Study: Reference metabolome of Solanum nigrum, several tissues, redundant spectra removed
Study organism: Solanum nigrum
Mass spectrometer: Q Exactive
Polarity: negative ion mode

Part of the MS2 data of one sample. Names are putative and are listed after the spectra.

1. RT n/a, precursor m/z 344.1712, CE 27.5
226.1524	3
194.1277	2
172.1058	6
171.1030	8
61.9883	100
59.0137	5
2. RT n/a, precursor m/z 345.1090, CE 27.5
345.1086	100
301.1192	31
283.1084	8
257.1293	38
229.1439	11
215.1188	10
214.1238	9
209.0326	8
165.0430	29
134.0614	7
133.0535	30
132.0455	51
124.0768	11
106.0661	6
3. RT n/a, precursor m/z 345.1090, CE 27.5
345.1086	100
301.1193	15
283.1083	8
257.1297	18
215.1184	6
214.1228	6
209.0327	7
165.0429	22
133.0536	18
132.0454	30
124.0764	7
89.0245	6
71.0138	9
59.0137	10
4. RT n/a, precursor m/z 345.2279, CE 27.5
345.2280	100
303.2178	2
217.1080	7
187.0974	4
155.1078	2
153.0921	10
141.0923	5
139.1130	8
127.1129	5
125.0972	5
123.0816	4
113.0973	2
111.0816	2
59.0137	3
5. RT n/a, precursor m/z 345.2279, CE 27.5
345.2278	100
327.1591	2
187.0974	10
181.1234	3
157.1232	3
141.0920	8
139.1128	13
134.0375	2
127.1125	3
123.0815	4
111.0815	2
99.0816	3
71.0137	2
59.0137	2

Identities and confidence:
1 (344.1712): Ion formula C16H26NO7-; adduct and structure open.
Annotated peaks: 59.0137 C2H3O2-; 171.1030 C9H15O3- (loss of C7H11NO4)
2 (345.1090): C17H17N2O6-; most likely C17H18N2O6 as [M-H]-. No structure assigned.
Annotated peaks: 106.0661 C7H8N-; 124.0768 C7H10NO-; 132.0455 C8H6NO-; 133.0535 C8H7NO-•; 134.0614 C8H8NO-; 165.0430 C8H7NO3-•; 209.0326 C9H7NO5-•; 214.1238 C14H16NO- (loss of C3HNO5); 215.1188 C13H15N2O- (loss of C4H2O5); 257.1293 C15H17N2O2- (loss of C2O4); 345.1086 C17H17N2O6- precursor
3 (345.1090): C17H17N2O6-; most likely C17H18N2O6 as [M-H]-. No structure assigned.
Annotated peaks: 59.0137 C2H3O2-; 71.0138 C3H3O2-; 89.0245 C3H5O3-; 124.0764 C7H10NO-; 132.0454 C8H6NO-; 133.0536 C8H7NO-•; 165.0429 C8H7NO3-•; 209.0327 C9H7NO5-•; 257.1297 C15H17N2O2- (loss of C2O4); 301.1193 C16H17N2O4- (loss of CO2); 345.1086 C17H17N2O6- precursor
4 (345.2279): Ion formula C18H33O6-; adduct and structure open. (p = 0.99).
Annotated peaks: 59.0137 C2H3O2-; 111.0816 C7H11O-; 113.0973 C7H13O-; 123.0816 C8H11O-; 125.0972 C8H13O-; 127.1129 C8H15O-; 139.1130 C9H15O-; 141.0923 C8H13O2-; 153.0921 C9H13O2- (loss of C9H20O4); 155.1078 C9H15O2- (loss of C9H18O4); 187.0974 C9H15O4- (loss of C9H18O2); 217.1080 C10H17O5- (loss of C8H16O); 303.2178 C16H31O5- (loss of C2H2O); 345.2280 C18H33O6- precursor
5 (345.2279): Ion formula C18H33O6-; adduct and structure open. Likely class: Fatty Acyls.
Annotated peaks: 59.0137 C2H3O2-; 71.0137 C3H3O2-; 99.0816 C6H11O-; 111.0815 C7H11O-; 123.0815 C8H11O-; 127.1125 C8H15O-; 134.0375 C8H6O2-•; 139.1128 C9H15O-; 141.0920 C8H13O2-; 157.1232 C9H17O2- (loss of C9H16O4); 181.1234 C11H17O2- (loss of C7H16O4); 187.0974 C9H15O4- (loss of C9H18O2); 345.2278 C18H33O6- precursor
